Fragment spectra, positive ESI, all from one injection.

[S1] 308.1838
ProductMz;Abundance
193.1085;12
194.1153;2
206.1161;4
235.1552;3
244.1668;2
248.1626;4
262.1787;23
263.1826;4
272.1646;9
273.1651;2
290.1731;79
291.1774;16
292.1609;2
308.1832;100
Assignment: Ion formula probably C17H26NO4+. Retention time: 3.3 min.
Fragment ions: 193.1085: C11H15NO2+• | 206.1161: C12H16NO2+ | 248.1626: C15H22NO2+ loss of C2H4O2 | 262.1787: C16H24NO2+ loss of CH2O2 | 272.1646: C17H22NO2+ loss of 2 H2O | 290.1731: C17H24NO3+ loss of H2O | 308.1832: C17H26NO4+ precursor

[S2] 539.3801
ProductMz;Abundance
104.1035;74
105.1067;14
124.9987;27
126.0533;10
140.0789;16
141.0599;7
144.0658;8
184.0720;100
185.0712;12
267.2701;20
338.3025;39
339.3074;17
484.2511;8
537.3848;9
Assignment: Ion formula C26H56N2O7P+; adduct and structure open. Class: Glycerophospholipids. Retention time: 6.7 min.
Fragment ions: 144.0658: C6H10NO3+ | 184.0720: C5H15NO4P+ | 338.3025: C21H40NO2+

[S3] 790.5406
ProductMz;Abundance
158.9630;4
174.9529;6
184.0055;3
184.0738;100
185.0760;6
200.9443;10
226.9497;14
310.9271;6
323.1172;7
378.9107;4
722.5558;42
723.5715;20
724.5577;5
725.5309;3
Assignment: The ion is best explained as C45H77NO8P+. Retention time: 8.6 min.
Fragment ions: 184.0738: C5H15NO4P+

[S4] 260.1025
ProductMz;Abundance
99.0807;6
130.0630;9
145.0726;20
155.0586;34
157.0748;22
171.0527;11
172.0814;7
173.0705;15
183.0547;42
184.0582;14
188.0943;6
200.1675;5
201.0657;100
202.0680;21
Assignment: C13H14N3O3+; most likely C13H13N3O3 as [M+H]+. No structure assigned. Retention time: 2.4 min.
Possible structures for C13H13N3O3 [M+H]+ (probability): 2-acetamido-3-quinoxalin-2-ylpropanoic acid, CC(=O)NC(Cc1cnc2ccccc2n1)C(=O)O 0.09 | CC(=O)NC(Cc1ncnc2ccccc12)C(=O)O (in silico) 0.04 | something else 0.87
Fragment ions: 155.0586: C7H9NO3+• | 157.0748: C10H9N2+ | 173.0705: C10H9N2O+ loss of C3H5NO2 | 183.0547: C11H7N2O+ loss of C2H7NO2 | 201.0657: C11H9N2O2+ loss of C2H5NO

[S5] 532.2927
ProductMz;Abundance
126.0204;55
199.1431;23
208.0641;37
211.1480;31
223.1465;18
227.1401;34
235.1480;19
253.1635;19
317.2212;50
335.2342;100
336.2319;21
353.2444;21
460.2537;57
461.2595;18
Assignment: C26H46NO8S+; most likely C26H45NO8S as [M+H]+. No structure assigned. Retention time: 3.6 min.
Possible structures for C26H45NO8S [M+H]+ (probability): CC(CCC(=O)NCCS(=O)(=O)O)C1CCC2(O)C3C(O)CC4CC(O)CC(O)C4(C)C3CCC12C 0.04 | CC(CCC(=O)NCCS(=O)(=O)O)C1CCC2C3C(O)C(O)C4CC(O)CCC4(C)C3CC(O)C12C (in silico) 0.03 | CC(CCC(=O)NCCS(=O)(=O)O)C1CCC2C3C(O)CC4CC(O)CC(O)C4(C)C3CC(O)C12C (in silico) 0.03 | something else 0.90
Fragment ions: 208.0641: C7H14NO4S+ | 211.1480: C16H19+ | 223.1465: C17H19+ | 235.1480: C18H19+ | 335.2342: C24H31O+ | 336.2319: C23H30NO+ | 353.2444: C24H33O2+ | 460.2537: C26H38NO4S+ loss of H8O4

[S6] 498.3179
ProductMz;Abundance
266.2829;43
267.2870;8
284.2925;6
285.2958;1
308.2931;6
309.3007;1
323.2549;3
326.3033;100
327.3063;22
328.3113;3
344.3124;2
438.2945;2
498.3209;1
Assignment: C23H49NO8P+; most likely C23H48NO8P as [M+H]+. No structure assigned. Retention time: 5.5 min.
Fragment ions: 266.2829: C18H36N+ | 284.2925: C18H38NO+ | 308.2931: C20H38NO+ | 326.3033: C20H40NO2+ | 498.3209: C23H49NO8P+ precursor

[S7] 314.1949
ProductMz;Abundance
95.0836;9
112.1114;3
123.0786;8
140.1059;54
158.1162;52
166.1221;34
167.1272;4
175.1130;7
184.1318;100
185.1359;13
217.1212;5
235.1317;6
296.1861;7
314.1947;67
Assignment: Ion C16H28NO5+; neutral C16H27NO5, RDBE 4; structure open. Retention time: 3.2 min.
Fragment ions: 140.1059: C8H14NO+ | 158.1162: C8H16NO2+ | 166.1221: C10H16NO+ | 184.1318: C10H18NO2+ | 217.1212: C14H17O2+ loss of C2H11NO3 | 235.1317: C14H19O3+ loss of C2H9NO2 | 296.1861: C16H26NO4+ loss of H2O | 314.1947: C16H28NO5+ precursor

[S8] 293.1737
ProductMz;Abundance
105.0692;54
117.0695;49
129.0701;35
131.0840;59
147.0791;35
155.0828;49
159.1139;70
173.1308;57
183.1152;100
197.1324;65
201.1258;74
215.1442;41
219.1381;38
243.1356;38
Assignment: Ion formula C17H25O4+; adduct and structure open. Retention time: 5.5 min.
Fragment ions: 105.0692: C8H9+ | 117.0695: C9H9+ | 129.0701: C10H9+ | 147.0791: C10H11O+ | 183.1152: C14H15+ | 197.1324: C15H17+ loss of C2H8O4 | 201.1258: C14H17O+ loss of C3H8O3 | 215.1442: C15H19O+ loss of C2H6O3 | 219.1381: C14H19O2+ loss of C3H6O2

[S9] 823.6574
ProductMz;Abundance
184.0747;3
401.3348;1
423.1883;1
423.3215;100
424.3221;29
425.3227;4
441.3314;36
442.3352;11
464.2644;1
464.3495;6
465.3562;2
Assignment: Ion formula C54H88NaO4+; adduct and structure open. Retention time: 8.0 min.
Fragment ions: 423.3215: C27H44NaO2+ | 441.3314: C27H46NaO3+

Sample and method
Source given for the study: animalia
MS platform: maXis
Preparation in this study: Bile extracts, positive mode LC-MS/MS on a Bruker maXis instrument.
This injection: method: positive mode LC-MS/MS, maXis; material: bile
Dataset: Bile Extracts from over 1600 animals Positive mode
